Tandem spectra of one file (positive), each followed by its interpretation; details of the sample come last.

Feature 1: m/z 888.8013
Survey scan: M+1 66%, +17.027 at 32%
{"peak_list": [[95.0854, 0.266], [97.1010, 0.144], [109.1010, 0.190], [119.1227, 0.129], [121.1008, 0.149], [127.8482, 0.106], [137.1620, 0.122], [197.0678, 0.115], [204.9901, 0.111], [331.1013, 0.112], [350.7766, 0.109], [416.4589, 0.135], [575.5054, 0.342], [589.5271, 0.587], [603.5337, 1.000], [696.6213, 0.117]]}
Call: Ion formula C56H106NO6+; adduct and structure open. Class: Glycerolipids. Confidence 0.99. Retention time: 1367 s. CE 30.
Assigned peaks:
603.5337 = C39H71O4+
197.0678 = C9H11NO4+•
121.1008 = C9H13+
109.1010 = C8H13+
97.1010 = C7H13+
95.0854 = C7H11+

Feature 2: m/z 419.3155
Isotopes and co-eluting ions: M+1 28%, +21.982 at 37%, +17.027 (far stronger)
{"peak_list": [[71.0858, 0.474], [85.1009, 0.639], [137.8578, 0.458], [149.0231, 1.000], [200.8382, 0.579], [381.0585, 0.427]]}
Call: Ion formula C26H43O4+; adduct and structure open. Class: Benzene and substituted derivatives. Confidence 0.96. Retention time: 1501 s. CE 30.
Chance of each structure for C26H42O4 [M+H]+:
Octyl decyl phthalate, CCCCCCCCCCOC(=O)c1ccccc1C(=O)OCCCCCCCC (0.08)
Diisononyl phthalate, CC(C)CCCCCCOC(=O)c1ccccc1C(=O)OCCCCCCC(C)C (0.06)
Maxacalcitol, C=C1C(=CC=C2CCCC3(C)C2CCC3C(C)OCCC(C)(C)O)CC(O)CC1O (0.03)
something else (0.83)
Assigned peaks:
149.0231 = C8H5O3+
85.1009 = C6H13+
71.0858 = C5H11+

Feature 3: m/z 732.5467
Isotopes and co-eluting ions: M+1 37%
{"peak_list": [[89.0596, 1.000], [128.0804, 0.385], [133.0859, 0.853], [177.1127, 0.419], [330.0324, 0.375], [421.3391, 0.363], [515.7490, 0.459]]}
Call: Ion formula C36H78NO13+; adduct and structure open. Class: Organooxygen compounds. Confidence 0.98. Retention time: 1508 s. CE 30.
Assigned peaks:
177.1127 = C8H17O4+
133.0859 = C6H13O3+
89.0596 = C4H9O2+

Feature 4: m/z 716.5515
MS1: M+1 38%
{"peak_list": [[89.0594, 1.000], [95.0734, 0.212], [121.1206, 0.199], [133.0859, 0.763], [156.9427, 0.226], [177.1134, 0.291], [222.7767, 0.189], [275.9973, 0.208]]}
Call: Ion formula C36H78NO12+; adduct and structure open. Class: Organooxygen compounds. Confidence 0.94. Retention time: 1545 s. CE 30.
Assigned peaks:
133.0859 = C6H13O3+
89.0594 = C4H9O2+

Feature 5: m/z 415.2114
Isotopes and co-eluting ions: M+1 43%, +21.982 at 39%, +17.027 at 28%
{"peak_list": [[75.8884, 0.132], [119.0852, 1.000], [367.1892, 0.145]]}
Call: Ion formula C24H31O6+; adduct and structure open. Confidence 0.96. Retention time: 1547 s. CE 30.
Chance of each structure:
Schizandrin, COc1cc2c(c(OC)c1OC)-c1c(cc(OC)c(OC)c1OC)CC(C)(O)C(C)C2 as [M+H-H2O]+ (0.26)
Dimethyldibenzylidene sorbitol, Cc1ccc(C2OC3COC(c4ccc(C)c(C)c4)OC3C(C(O)CO)O2)cc1C as [M+H]+ (0.05)
something else (0.69)
Assigned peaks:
367.1892 = C23H27O4+ (CH4O2 lost)
119.0852 = C9H11+

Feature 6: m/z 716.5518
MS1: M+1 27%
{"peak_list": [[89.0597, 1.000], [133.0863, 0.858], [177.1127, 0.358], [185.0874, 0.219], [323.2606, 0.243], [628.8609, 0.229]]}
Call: Ion formula C36H78NO12+; adduct and structure open. Class: Organooxygen compounds. Confidence 0.94. Retention time: 1569 s. CE 30.
Assigned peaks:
323.2606 = C23H33N+•
177.1127 = C8H17O4+
133.0863 = C6H13O3+
89.0597 = C4H9O2+

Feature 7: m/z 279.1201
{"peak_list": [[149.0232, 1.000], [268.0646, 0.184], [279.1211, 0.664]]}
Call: Likely formula C13H20O5 ([M+Na]+, ion C13H20NaO5+). This ion alone may not settle the call. Confidence 0.90. Retention time: 1592 s. CE 30.
Assigned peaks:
279.1211 = C13H20NaO5+ (precursor)
149.0232 = C8H5O3+

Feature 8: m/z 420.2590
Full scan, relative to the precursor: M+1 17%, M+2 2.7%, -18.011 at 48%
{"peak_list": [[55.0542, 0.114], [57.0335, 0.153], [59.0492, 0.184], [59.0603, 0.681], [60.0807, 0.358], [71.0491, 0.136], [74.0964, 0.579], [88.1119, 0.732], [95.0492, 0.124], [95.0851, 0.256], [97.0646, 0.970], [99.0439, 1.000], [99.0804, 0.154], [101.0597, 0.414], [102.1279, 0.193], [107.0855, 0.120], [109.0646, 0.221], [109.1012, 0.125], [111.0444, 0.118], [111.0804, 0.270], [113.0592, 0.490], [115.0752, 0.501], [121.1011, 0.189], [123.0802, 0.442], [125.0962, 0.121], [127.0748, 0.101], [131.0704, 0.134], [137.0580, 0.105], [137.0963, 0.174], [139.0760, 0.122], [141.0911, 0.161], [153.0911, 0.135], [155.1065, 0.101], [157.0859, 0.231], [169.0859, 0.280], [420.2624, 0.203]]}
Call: Ion formula probably C20H38NO8+. Confidence 0.88. Retention time: 1648 s. CE 30.
Assigned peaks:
420.2624 = C20H38NO8+ (precursor)
169.0859 = C9H13O3+
157.0859 = C8H13O3+
155.1065 = C9H15O2+
153.0911 = C9H13O2+
141.0911 = C8H13O2+
139.0760 = C8H11O2+
137.0963 = C9H13O+
131.0704 = C6H11O3+
127.0748 = C7H11O2+
125.0962 = C8H13O+
123.0802 = C8H11O+
121.1011 = C9H13+
115.0752 = C6H11O2+
113.0592 = C6H9O2+
111.0804 = C7H11O+
111.0444 = C6H7O2+
109.1012 = C8H13+
109.0646 = C7H9O+
107.0855 = C8H11+
101.0597 = C5H9O2+
99.0804 = C6H11O+
99.0439 = C5H7O2+
97.0646 = C6H9O+
95.0851 = C7H11+
95.0492 = C6H7O+
71.0491 = C4H7O+
59.0492 = C3H7O+
57.0335 = C3H5O+
55.0542 = C4H7+

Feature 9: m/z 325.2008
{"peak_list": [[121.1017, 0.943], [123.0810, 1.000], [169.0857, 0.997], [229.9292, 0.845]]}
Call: Ion formula C18H29O5+; adduct and structure open. Confidence 0.90. Retention time: 1706 s. CE 30.
Assigned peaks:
169.0857 = C9H13O3+
123.0810 = C8H11O+
121.1017 = C9H13+

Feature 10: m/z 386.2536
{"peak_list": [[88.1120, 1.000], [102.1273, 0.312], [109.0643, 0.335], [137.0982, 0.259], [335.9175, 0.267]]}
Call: Ion formula C20H36NO6+; adduct and structure open. Confidence 0.95. Retention time: 1709 s. CE 30.
Assigned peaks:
109.0643 = C7H9O+
102.1273 = C6H16N+
88.1120 = C5H14N+

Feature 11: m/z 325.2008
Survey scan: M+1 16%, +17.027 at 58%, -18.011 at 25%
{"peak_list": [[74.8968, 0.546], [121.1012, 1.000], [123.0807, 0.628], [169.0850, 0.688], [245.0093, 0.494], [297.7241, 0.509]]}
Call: Ion formula C18H29O5+; adduct and structure open. Confidence 0.97. Retention time: 1756 s. CE 30.
Assigned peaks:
169.0850 = C9H13O3+
123.0807 = C8H11O+
121.1012 = C9H13+

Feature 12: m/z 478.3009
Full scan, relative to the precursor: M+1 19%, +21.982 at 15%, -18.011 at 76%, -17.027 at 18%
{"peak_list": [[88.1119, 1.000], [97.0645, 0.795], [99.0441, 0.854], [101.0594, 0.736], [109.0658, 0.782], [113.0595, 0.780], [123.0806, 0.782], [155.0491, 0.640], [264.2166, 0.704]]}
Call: Precursor ion composition C23H44NO9+; no structure assigned. Retention time: 1779 s. CE 30.
Assigned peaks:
264.2166 = C13H30NO4+
155.0491 = C11H7O+
123.0806 = C8H11O+
113.0595 = C6H9O2+
101.0594 = C5H9O2+
99.0441 = C5H7O2+
97.0645 = C6H9O+

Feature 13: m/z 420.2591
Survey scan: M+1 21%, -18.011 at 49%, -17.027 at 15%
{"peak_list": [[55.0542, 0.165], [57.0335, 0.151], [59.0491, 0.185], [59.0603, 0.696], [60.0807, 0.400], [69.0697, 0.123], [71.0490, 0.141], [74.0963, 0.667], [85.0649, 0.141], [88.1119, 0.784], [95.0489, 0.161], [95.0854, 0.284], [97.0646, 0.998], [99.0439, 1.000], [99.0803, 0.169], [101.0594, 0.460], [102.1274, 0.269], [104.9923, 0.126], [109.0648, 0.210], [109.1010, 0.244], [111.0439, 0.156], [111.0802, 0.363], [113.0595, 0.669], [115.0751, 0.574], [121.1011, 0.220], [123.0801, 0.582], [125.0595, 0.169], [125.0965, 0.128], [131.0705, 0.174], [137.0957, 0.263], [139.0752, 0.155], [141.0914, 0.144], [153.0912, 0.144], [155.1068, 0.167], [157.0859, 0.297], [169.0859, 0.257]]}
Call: Ion formula probably C20H38NO8+. Confidence 0.88. Retention time: 1782 s. CE 30.
Assigned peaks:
169.0859 = C9H13O3+
157.0859 = C8H13O3+
155.1068 = C9H15O2+
153.0912 = C9H13O2+
141.0914 = C8H13O2+
139.0752 = C8H11O2+
137.0957 = C9H13O+
131.0705 = C6H11O3+
125.0965 = C8H13O+
125.0595 = C7H9O2+
123.0801 = C8H11O+
121.1011 = C9H13+
115.0751 = C6H11O2+
113.0595 = C6H9O2+
111.0802 = C7H11O+
111.0439 = C6H7O2+
109.1010 = C8H13+
109.0648 = C7H9O+
101.0594 = C5H9O2+
99.0803 = C6H11O+
99.0439 = C5H7O2+
97.0646 = C6H9O+
95.0854 = C7H11+
95.0489 = C6H7O+
85.0649 = C5H9O+
71.0490 = C4H7O+
69.0697 = C5H9+
59.0491 = C3H7O+
57.0335 = C3H5O+
55.0542 = C4H7+

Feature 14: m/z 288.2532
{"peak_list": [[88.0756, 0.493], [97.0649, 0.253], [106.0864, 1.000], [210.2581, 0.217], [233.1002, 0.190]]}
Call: Likely formula C16H33NO3 ([M+H]+, ion C16H34NO3+). Confidence 0.90. Retention time: 1795 s. CE 30.
Chance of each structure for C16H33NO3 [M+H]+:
Lauryl diethanolamide, CCCCCCCCCCCC(=O)N(CCO)CCO (0.32)
something else (0.68)
Assigned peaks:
106.0864 = C4H12NO2+
97.0649 = C6H9O+
88.0756 = C4H10NO+

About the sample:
Acquired on: Thermo Orbitrap ID-X Tribrid
Method: positive mode lipidomics, C18
Run type: pooled QC
Run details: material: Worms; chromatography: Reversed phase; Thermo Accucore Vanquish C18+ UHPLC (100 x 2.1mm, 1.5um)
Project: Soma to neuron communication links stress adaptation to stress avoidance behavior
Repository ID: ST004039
